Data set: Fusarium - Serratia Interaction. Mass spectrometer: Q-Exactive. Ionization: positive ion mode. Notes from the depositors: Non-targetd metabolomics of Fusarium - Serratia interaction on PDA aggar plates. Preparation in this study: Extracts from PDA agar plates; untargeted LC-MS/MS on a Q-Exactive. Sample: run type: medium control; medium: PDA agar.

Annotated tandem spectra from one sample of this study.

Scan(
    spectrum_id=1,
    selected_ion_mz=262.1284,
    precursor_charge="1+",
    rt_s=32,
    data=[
    (262.128, 83, "C11H20NO6+ precursor"),
    (244.118, 89, "C11H18NO5+ loss of H2O"),
    (234.134, 14, "C10H20NO5+ loss of CO"),
    (216.123, 100, "C10H18NO4+ loss of CH2O2"),
    (198.112, 35, "C10H16NO3+ loss of CH2O2 + H2O"),
    (196.097, 12, "C10H14NO3+ loss of CH6O3"),
    (180.102, 5, "C10H14NO2+ loss of CH6O4"),
    (168.102, 4),
    (161.068, 8),
    (154.086, 3),
    (150.091, 7, "C9H12NO+"),
    (145.050, 2),
    (143.058, 10),
    (130.086, 19, "C6H12NO2+"),
    (127.039, 13, "C6H7O3+"),
    (126.091, 2),
    (118.086, 32, "C5H12NO2+"),
    (114.092, 5, "C6H12NO+"),
    (112.039, 7, "C5H6NO2+"),
    (102.091, 9, "C5H12NO+"),
    (99.044, 3),
    (97.028, 15, "C5H5O2+"),
    (87.032, 4),
    (85.029, 5, "C4H5O2+"),
    (84.081, 16, "C5H10N+")
]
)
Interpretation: The ion is C11H20NO6+. Likely class: Carboxylic acids and derivatives. (p = 1.00)

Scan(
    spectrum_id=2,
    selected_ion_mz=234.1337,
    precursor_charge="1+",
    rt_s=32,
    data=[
    (234.134, 22, "C10H20NO5+ precursor"),
    (216.123, 4, "C10H18NO4+ loss of H2O"),
    (216.087, 2),
    (198.112, 7, "C10H16NO3+ loss of 2 H2O"),
    (188.128, 100, "C9H18NO3+ loss of CH2O2"),
    (174.113, 10),
    (170.118, 6, "C9H16NO2+ loss of CH2O2 + H2O"),
    (158.118, 4),
    (152.107, 4, "C9H14NO+ loss of CH6O4"),
    (144.102, 3, "C7H14NO2+ loss of C3H6O3"),
    (132.102, 18, "C6H14NO2+"),
    (128.107, 20),
    (120.066, 2),
    (103.039, 3),
    (98.096, 4, "C6H12N+"),
    (96.044, 3),
    (86.097, 20, "C5H12N+")
]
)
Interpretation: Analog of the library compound (CC(C)CC(NCC(O)C(O)CO)C(=O)O); mass difference -2.0157, -H2. Ion C10H20NO5+, neutral C10H19NO5. The scaffold is a hypothesis.

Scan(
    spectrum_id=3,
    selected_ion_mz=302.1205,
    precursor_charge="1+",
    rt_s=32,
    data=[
    (302.121, 100, "C11H21NNaO7+ precursor"),
    (284.110, 7, "C11H19NNaO6+ loss of H2O"),
    (266.100, 8),
    (258.131, 3, "C10H21NNaO5+ loss of CO2"),
    (240.121, 2, "C10H19NNaO4+ loss of CH2O3"),
    (222.110, 7, "C10H17NNaO3+ loss of CH4O4"),
    (212.089, 2),
    (204.100, 5),
    (202.068, 3, "C6H13NNaO5+"),
    (201.061, 4),
    (182.079, 59, "C7H13NNaO3+"),
    (143.032, 36, "C4H8NaO4+"),
    (140.068, 7, "C5H11NNaO2+"),
    (113.021, 1)
]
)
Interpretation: Ion C11H21NNaO7+, likely [M+Na]+ of C11H21NO7; structure open. (p = 0.99).
Structure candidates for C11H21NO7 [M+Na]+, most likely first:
- 13% CC(C)C(NC(C=O)C(O)C(O)C(O)CO)C(=O)O
- 5% N-(1-deoxy-fructopyranos-1-yl)-valine betaine, CC(C)C(NCC1(O)OCC(O)C(O)C1O)C(=O)O
- 82% not listed

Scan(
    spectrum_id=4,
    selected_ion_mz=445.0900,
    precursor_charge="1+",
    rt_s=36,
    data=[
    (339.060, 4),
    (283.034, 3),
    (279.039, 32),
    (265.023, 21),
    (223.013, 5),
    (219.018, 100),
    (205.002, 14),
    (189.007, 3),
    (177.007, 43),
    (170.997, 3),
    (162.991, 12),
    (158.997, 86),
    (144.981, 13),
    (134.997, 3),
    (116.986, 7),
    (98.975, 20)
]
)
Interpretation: Unassigned.

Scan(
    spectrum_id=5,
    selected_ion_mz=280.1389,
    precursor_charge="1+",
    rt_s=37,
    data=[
    (280.139, 5, "C11H22NO7+ precursor"),
    (262.128, 100, "C11H20NO6+ loss of H2O"),
    (244.118, 61, "C11H18NO5+ loss of 2 H2O"),
    (234.134, 13, "C10H20NO5+ loss of CH2O2"),
    (221.019, 2),
    (216.123, 58, "C10H18NO4+ loss of CH2O2 + H2O"),
    (198.112, 17, "C10H16NO3+ loss of CH6O4"),
    (196.097, 7, "C10H14NO3+ loss of CH8O4"),
    (180.102, 2, "C10H14NO2+"),
    (161.068, 3),
    (160.097, 7, "C7H14NO3+"),
    (150.091, 4, "C9H12NO+"),
    (143.058, 5),
    (130.086, 11),
    (127.039, 6, "C6H7O3+"),
    (118.086, 28, "C5H12NO2+"),
    (114.091, 8, "C6H12NO+"),
    (112.039, 2),
    (102.091, 4),
    (97.028, 7, "C5H5O2+"),
    (85.029, 4, "C4H5O2+"),
    (84.081, 7)
]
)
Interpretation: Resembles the [M+H]+ spectrum of a known compound (CC(C)CC(NC(C=O)C(O)C(O)C(O)CO)C(=O)O, m/z 294.1547); the precursor differs by -CH2. Likely C11H21NO7, observed as [M+H]+. Most simply one CH2 fewer (demethylated form or lower homolog), position undetermined. The link is tentative.

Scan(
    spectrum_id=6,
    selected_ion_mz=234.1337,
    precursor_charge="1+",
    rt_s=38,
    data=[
    (234.134, 24, "C10H20NO5+ precursor"),
    (216.123, 2, "C10H18NO4+ loss of H2O"),
    (198.112, 7, "C10H16NO3+ loss of 2 H2O"),
    (188.128, 100, "C9H18NO3+ loss of CH2O2"),
    (174.112, 13),
    (170.118, 7, "C9H16NO2+ loss of CH2O2 + H2O"),
    (158.118, 4),
    (152.107, 5, "C9H14NO+ loss of CH6O4"),
    (144.102, 4, "C7H14NO2+ loss of C3H6O3"),
    (142.050, 5),
    (132.102, 24, "C6H14NO2+"),
    (128.107, 25),
    (118.050, 2),
    (103.039, 4),
    (98.096, 3, "C6H12N+"),
    (96.044, 3),
    (88.039, 5, "C3H6NO2+"),
    (86.096, 23, "C5H12N+")
]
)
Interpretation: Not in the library, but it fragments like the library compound (CC(C)CC(NCC(O)C(O)CO)C(=O)O) offset by -2.0157 = -H2. Likely C10H19NO5, observed as [M+H]+. The scaffold is a hypothesis.

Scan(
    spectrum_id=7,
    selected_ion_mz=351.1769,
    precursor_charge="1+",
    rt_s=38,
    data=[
    (351.177, 3, "C14H27N2O8+ precursor"),
    (333.166, 16, "C14H25N2O7+ loss of H2O"),
    (315.155, 36, "C14H23N2O6+ loss of 2 H2O"),
    (297.144, 21, "C14H21N2O5+ loss of 3 H2O"),
    (279.133, 4, "C14H19N2O4+ loss of H8O4"),
    (269.150, 3),
    (267.134, 100, "C13H19N2O4+ loss of CH8O4"),
    (249.123, 6, "C13H17N2O3+"),
    (235.108, 3),
    (221.129, 4),
    (216.123, 15, "C10H18NO4+"),
    (216.089, 3),
    (198.112, 8, "C10H16NO3+"),
    (198.076, 2),
    (189.123, 16, "C8H17N2O3+"),
    (182.118, 9, "C10H16NO2+"),
    (180.102, 6, "C10H14NO2+"),
    (168.066, 14, "C8H10NO3+"),
    (164.107, 2),
    (154.086, 4, "C8H12NO2+"),
    (150.091, 27, "C9H12NO+"),
    (126.091, 4, "C7H12NO+"),
    (122.060, 3),
    (86.097, 3),
    (84.081, 4)
]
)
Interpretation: Ion C14H27N2O8+, likely [M+H]+ of C14H26N2O8; structure open. (p = 0.97)

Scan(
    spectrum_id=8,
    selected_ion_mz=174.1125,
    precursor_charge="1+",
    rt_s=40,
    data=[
    (174.112, 13, "C8H16NO3+ precursor"),
    (146.118, 13, "C7H16NO2+ loss of CO"),
    (128.107, 100, "C7H14NO+ loss of CH2O2"),
    (114.091, 7, "C6H12NO+ loss of C2H4O2"),
    (100.112, 4, "C6H14N+ loss of C2H2O3"),
    (96.081, 26, "C6H10N+ loss of C2H6O3"),
    (94.065, 11, "C6H8N+ loss of C2H8O3"),
    (87.100, 3),
    (86.097, 4, "C5H12N+ loss of C3H4O3"),
    (79.054, 3),
    (75.044, 2)
]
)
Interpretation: The ion is C8H16NO3+. (p = 1.00)

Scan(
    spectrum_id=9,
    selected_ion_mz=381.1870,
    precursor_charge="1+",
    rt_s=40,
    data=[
    (381.185, 3, "C15H29N2O9+ precursor"),
    (363.176, 12, "C15H27N2O8+ loss of H2O"),
    (345.166, 41, "C15H25N2O7+ loss of 2 H2O"),
    (327.155, 17, "C15H23N2O6+ loss of 3 H2O"),
    (309.144, 4),
    (299.159, 4),
    (297.144, 100, "C14H21N2O5+ loss of CH8O4"),
    (279.134, 9, "C14H19N2O4+"),
    (251.138, 3),
    (246.097, 4),
    (219.134, 8, "C9H19N2O4+"),
    (216.123, 18, "C10H18NO4+"),
    (203.116, 2),
    (201.123, 2),
    (198.112, 7, "C10H16NO3+"),
    (198.076, 10, "C9H12NO4+"),
    (196.097, 4),
    (184.061, 3),
    (182.118, 7, "C10H16NO2+"),
    (180.102, 7, "C10H14NO2+"),
    (164.107, 6, "C10H14NO+"),
    (154.086, 3),
    (150.091, 27, "C9H12NO+"),
    (120.065, 3),
    (102.091, 2),
    (96.044, 3),
    (86.096, 5, "C5H12N+")
]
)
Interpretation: Ion C15H29N2O9+, likely [M+H]+ of C15H28N2O9; structure open. Likely class: Carboxylic acids and derivatives. (p = 0.96)

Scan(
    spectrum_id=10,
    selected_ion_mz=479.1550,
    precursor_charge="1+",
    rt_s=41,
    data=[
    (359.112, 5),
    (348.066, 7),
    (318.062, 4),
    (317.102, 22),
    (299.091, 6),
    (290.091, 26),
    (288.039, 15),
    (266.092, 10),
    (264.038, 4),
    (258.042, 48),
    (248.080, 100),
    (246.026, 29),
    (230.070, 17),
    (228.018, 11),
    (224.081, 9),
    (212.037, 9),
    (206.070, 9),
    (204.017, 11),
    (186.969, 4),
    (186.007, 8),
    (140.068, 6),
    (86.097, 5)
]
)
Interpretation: No confident match or formula.

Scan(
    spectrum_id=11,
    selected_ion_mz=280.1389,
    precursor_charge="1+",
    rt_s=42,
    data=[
    (280.139, 6, "C11H22NO7+ precursor"),
    (262.128, 100, "C11H20NO6+ loss of H2O"),
    (244.118, 63, "C11H18NO5+ loss of 2 H2O"),
    (234.134, 14, "C10H20NO5+ loss of CH2O2"),
    (221.018, 7),
    (216.123, 64, "C10H18NO4+ loss of CH2O2 + H2O"),
    (198.112, 20, "C10H16NO3+ loss of CH6O4"),
    (196.097, 7, "C10H14NO3+ loss of CH8O4"),
    (180.102, 3, "C10H14NO2+"),
    (161.068, 3),
    (160.097, 16, "C7H14NO3+"),
    (150.091, 4, "C9H12NO+"),
    (143.058, 6),
    (130.086, 11),
    (127.039, 8, "C6H7O3+"),
    (118.086, 42, "C5H12NO2+"),
    (114.091, 18, "C6H12NO+"),
    (112.039, 2),
    (104.107, 5),
    (102.091, 3),
    (97.028, 9, "C5H5O2+"),
    (86.096, 4, "C5H12N+"),
    (85.029, 8, "C4H5O2+"),
    (84.081, 8)
]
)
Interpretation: Level 3: related to the [M+H]+ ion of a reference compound, CC(C)CC(NC(C=O)C(O)C(O)C(O)CO)C(=O)O, with -CH2 (-14.0157 Da). Formula C11H21NO7, [M+H]+. Reads as one CH2 fewer (demethylated form or lower homolog). The link is tentative.

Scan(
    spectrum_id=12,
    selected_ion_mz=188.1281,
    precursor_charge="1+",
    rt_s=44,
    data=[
    (188.128, 100, "C9H18NO3+ precursor"),
    (170.118, 23, "C9H16NO2+ loss of H2O"),
    (170.081, 8),
    (158.118, 12, "C8H16NO2+ loss of CH2O"),
    (152.108, 7, "C9H14NO+ loss of 2 H2O"),
    (146.081, 5, "C6H12NO3+ loss of C3H6"),
    (142.123, 9, "C8H16NO+ loss of CH2O2"),
    (142.086, 1),
    (142.050, 1),
    (140.107, 3, "C8H14NO+ loss of CH4O2"),
    (132.065, 3, "C5H10NO3+ loss of C4H8"),
    (130.087, 5, "C6H12NO2+ loss of C3H6O"),
    (128.107, 14, "C7H14NO+ loss of C2H4O2"),
    (128.071, 17, "C6H10NO2+ loss of C3H8O"),
    (124.112, 2, "C8H14N+ loss of CH2O2 + H2O"),
    (120.065, 3, "C4H10NO3+ loss of C5H8"),
    (117.074, 2),
    (114.055, 7, "C5H8NO2+ loss of C4H10O"),
    (110.096, 3, "C7H12N+ loss of C2H6O3"),
    (110.060, 1),
    (102.055, 4, "C4H8NO2+ loss of C5H10O"),
    (98.096, 11, "C6H12N+ loss of C3H6O3"),
    (96.044, 7, "C5H6NO+ loss of C4H12O2"),
    (86.097, 41, "C5H12N+"),
    (86.060, 1),
    (85.028, 3, "C4H5O2+"),
    (84.081, 4, "C5H10N+"),
    (84.045, 6, "C4H6NO+")
]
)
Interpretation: The ion is C9H18NO3+. May be an in-source fragment. (p = 0.98)

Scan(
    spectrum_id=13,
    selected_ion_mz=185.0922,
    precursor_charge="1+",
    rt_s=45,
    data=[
    (185.092, 100, "C8H13N2O3+ precursor"),
    (167.102, 1),
    (167.082, 15, "C8H11N2O2+ loss of H2O"),
    (161.970, 1),
    (157.097, 35, "C7H13N2O2+ loss of CO"),
    (149.071, 4, "C8H9N2O+ loss of 2 H2O"),
    (139.086, 11, "C7H11N2O+ loss of CH2O2"),
    (137.071, 7, "C7H9N2O+ loss of CH4O2"),
    (132.967, 2),
    (125.071, 11, "C6H9N2O+ loss of C2H4O2"),
    (121.076, 1),
    (116.972, 2),
    (115.964, 2),
    (114.956, 2),
    (98.060, 5, "C5H8NO+ loss of C3H5NO2"),
    (84.960, 6)
]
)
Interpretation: The ion is C8H13N2O3+. (p = 0.99)

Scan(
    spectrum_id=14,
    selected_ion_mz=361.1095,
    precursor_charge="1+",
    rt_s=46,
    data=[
    (361.110, 100, "C13H22NaO10+ precursor"),
    (343.100, 8, "C13H20NaO9+ loss of H2O"),
    (329.084, 42, "C12H18NaO9+ loss of CH4O"),
    (315.119, 2),
    (299.073, 2, "C11H16NaO8+ loss of C2H6O2"),
    (271.078, 1),
    (232.026, 2),
    (203.053, 39, "C6H12NaO6+"),
    (199.057, 1),
    (185.042, 1),
    (181.047, 20, "C7H10NaO4+"),
    (167.032, 7, "C6H8NaO4+"),
    (132.102, 1),
    (86.097, 4)
]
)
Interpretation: Ion C13H22NaO10+, likely [M+Na]+ of C13H22O10; structure open. (p = 0.97)

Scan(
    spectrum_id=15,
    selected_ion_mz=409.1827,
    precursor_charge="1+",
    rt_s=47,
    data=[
    (391.172, 12, "C16H27N2O9+ loss of H2O"),
    (373.160, 44, "C16H25N2O8+ loss of 2 H2O"),
    (355.150, 16, "C16H23N2O7+ loss of 3 H2O"),
    (337.140, 3),
    (325.139, 100, "C15H21N2O6+ loss of CH8O4"),
    (307.128, 6, "C15H19N2O5+"),
    (279.134, 2),
    (247.129, 10, "C10H19N2O5+"),
    (247.104, 2),
    (230.139, 6, "C11H20NO4+"),
    (226.072, 8),
    (216.123, 12, "C10H18NO4+"),
    (216.088, 2),
    (198.112, 8, "C10H16NO3+"),
    (182.118, 5, "C10H16NO2+"),
    (180.102, 2),
    (164.107, 10, "C10H14NO+"),
    (150.091, 29, "C9H12NO+"),
    (148.061, 9, "C5H10NO4+"),
    (96.045, 2),
    (86.096, 14, "C5H12N+")
]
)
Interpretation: Ion C16H29N2O10+, likely [M+H]+ of C16H28N2O10; structure open. Likely class: Carboxylic acids and derivatives. (p = 0.96).
Structure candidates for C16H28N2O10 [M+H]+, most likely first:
- 11% N-(1-deoxyfructos-1-yl)-valyl-glutamate, CC(C)C(NCC1(O)OCC(O)C(O)C1O)C(=O)NC(CCC(=O)O)C(=O)O
- 3% N-(1-deoxyfructos-1-yl)-isoleucyl-aspartate, CCC(C)C(NCC1(O)OCC(O)C(O)C1O)C(=O)NC(CC(=O)O)C(=O)O
- 3% CC(C)C(NCC(=O)C(O)C(O)C(O)CO)C(=O)NC(CCC(=O)O)C(=O)O (in silico)
- 83% not listed

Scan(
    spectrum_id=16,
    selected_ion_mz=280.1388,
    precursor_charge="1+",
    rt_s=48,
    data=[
    (280.141, 6, "C11H22NO7+ precursor"),
    (262.128, 100, "C11H20NO6+ loss of H2O"),
    (244.118, 59, "C11H18NO5+ loss of 2 H2O"),
    (234.134, 15, "C10H20NO5+ loss of CH2O2"),
    (221.019, 4),
    (216.123, 58, "C10H18NO4+ loss of CH2O2 + H2O"),
    (198.112, 18, "C10H16NO3+ loss of CH6O4"),
    (196.097, 5, "C10H14NO3+ loss of CH8O4"),
    (161.068, 4),
    (160.097, 14, "C7H14NO3+"),
    (150.091, 3, "C9H12NO+"),
    (143.057, 4),
    (130.086, 12),
    (127.039, 6, "C6H7O3+"),
    (118.086, 38, "C5H12NO2+"),
    (114.091, 17, "C6H12NO+"),
    (102.091, 4),
    (97.028, 8, "C5H5O2+"),
    (86.097, 5, "C5H12N+"),
    (85.028, 6, "C4H5O2+"),
    (84.081, 6)
]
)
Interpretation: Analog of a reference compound (CC(C)CC(NC(C=O)C(O)C(O)C(O)CO)C(=O)O); mass difference -14.0157, -CH2. Formula C11H21NO7, [M+H]+. Probably one CH2 fewer (demethylated form or lower homolog); the site is not known. The link is tentative.

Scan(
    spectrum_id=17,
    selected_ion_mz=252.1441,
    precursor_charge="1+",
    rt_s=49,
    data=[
    (252.145, 11, "C10H22NO6+ precursor"),
    (234.134, 80, "C10H20NO5+ loss of H2O"),
    (234.066, 3),
    (220.117, 4),
    (220.082, 3),
    (198.112, 7, "C10H16NO3+ loss of 3 H2O"),
    (188.128, 100, "C9H18NO3+ loss of CH2O2 + H2O"),
    (184.097, 3),
    (174.112, 19, "C8H16NO3+ loss of C2H6O3"),
    (170.117, 3),
    (158.118, 2),
    (156.102, 2),
    (152.107, 3),
    (144.102, 38, "C7H14NO2+"),
    (142.050, 5),
    (136.062, 3),
    (133.032, 2),
    (132.102, 31, "C6H14NO2+"),
    (128.107, 17, "C7H14NO+"),
    (116.107, 3),
    (104.107, 10, "C5H14NO+"),
    (103.039, 4),
    (98.096, 3),
    (88.039, 37, "C3H6NO2+"),
    (86.097, 19, "C5H12N+")
]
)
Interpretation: Ion C10H22NO6+, likely [M+H]+ of C10H21NO6; structure open. Likely class: Carboxylic acids and derivatives. (p = 0.99)

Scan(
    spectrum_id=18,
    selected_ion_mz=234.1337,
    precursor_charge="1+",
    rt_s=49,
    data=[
    (234.134, 25, "C10H20NO5+ precursor"),
    (198.112, 7, "C10H16NO3+ loss of 2 H2O"),
    (188.128, 100, "C9H18NO3+ loss of CH2O2"),
    (174.112, 13),
    (170.118, 6, "C9H16NO2+ loss of CH2O2 + H2O"),
    (158.118, 4),
    (152.107, 5, "C9H14NO+ loss of CH6O4"),
    (144.102, 2, "C7H14NO2+ loss of C3H6O3"),
    (142.050, 4),
    (132.102, 23, "C6H14NO2+"),
    (128.107, 23),
    (118.050, 2),
    (103.039, 3),
    (98.096, 2, "C6H12N+"),
    (96.044, 3),
    (88.039, 5, "C3H6NO2+"),
    (86.097, 21, "C5H12N+")
]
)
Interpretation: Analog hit: a known compound | CC(C)CC(NCC(O)C(O)CO)C(=O)O | [M+H]+ | delta -2.0157 | -H2. So [M+H]+ of C10H19NO5. The formula is firmer than the structure. Co-elutes with 17, which gives this ion as a fragment: possibly formed in the source.

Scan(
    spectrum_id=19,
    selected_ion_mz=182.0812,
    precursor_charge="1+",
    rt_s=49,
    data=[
    (182.081, 7, "C9H12NO3+ precursor"),
    (165.055, 46, "C9H9O3+ loss of NH3"),
    (147.044, 20, "C9H7O2+ loss of H2O + NH3"),
    (136.076, 100, "C8H10NO+ loss of CH2O2"),
    (123.044, 37, "C7H7O2+ loss of C2H5NO"),
    (119.049, 22, "C8H7O+ loss of CH5NO2"),
    (96.044, 2),
    (95.049, 3, "C6H7O+ loss of C3H5NO2"),
    (91.054, 9, "C7H7+ loss of C2H5NO3")
]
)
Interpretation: Level 2: Tyrosine | C9H11NO3 | [M+H]+ | NC(Cc1ccc(O)cc1)C(=O)O. Belongs to Organic acids and derivatives > Carboxylic acids and derivatives.

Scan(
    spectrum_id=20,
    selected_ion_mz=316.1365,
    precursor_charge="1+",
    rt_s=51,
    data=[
    (316.136, 100, "C12H23NNaO7+ precursor"),
    (298.126, 6, "C12H21NNaO6+ loss of H2O"),
    (280.115, 6),
    (272.147, 3, "C11H23NNaO5+ loss of CO2"),
    (254.136, 3, "C11H21NNaO4+ loss of CH2O3"),
    (236.126, 9, "C11H19NNaO3+ loss of CH4O4"),
    (226.105, 2, "C9H17NNaO4+ loss of C3H6O3"),
    (218.115, 4),
    (202.068, 5),
    (201.061, 9),
    (196.094, 33, "C8H15NNaO3+"),
    (173.042, 1),
    (168.063, 1, "C6H11NNaO3+"),
    (167.031, 1),
    (154.084, 7),
    (143.031, 21, "C4H8NaO4+"),
    (113.021, 2, "C3H6NaO3+")
]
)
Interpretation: Level 3: related to the [M+Na]+ ion of a known compound, CCC(NC(C=O)C(O)C(O)C(O)CO)C(=O)O, with +C2H4 (+28.0313 Da). Likely C12H23NO7, observed as [M+Na]+. The formula is firmer than the structure.

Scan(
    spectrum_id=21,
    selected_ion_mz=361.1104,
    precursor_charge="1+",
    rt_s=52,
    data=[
    (361.111, 100, "C13H22NaO10+ precursor"),
    (343.100, 8, "C13H20NaO9+ loss of H2O"),
    (329.084, 49, "C12H18NaO9+ loss of CH4O"),
    (299.072, 2),
    (203.052, 33, "C6H12NaO6+"),
    (185.042, 1),
    (181.047, 12, "C7H10NaO4+"),
    (167.032, 10, "C6H8NaO4+")
]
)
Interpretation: Ion C13H22NaO10+, likely [M+Na]+ of C13H22O10; structure open. (p = 0.99)

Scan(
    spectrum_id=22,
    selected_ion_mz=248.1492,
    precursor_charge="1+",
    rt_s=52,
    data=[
    (248.151, 7, "C11H22NO5+ precursor"),
    (230.139, 100, "C11H20NO4+ loss of H2O"),
    (212.128, 4),
    (184.061, 4),
    (98.096, 10, "C6H12N+"),
    (86.097, 18, "C5H12N+")
]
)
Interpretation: Ion C11H22NO5+, likely [M+H]+ of C11H21NO5; structure open. (p = 0.95).
Structure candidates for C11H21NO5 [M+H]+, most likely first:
- 12% OCC1OC(O)(CN2CCCCC2)C(O)C1O
- 5% 2-(hydroxymethyl)-6-piperidin-1-yloxane-3,4,5-triol, OCC1OC(N2CCCCC2)C(O)C(O)C1O
- 83% not listed
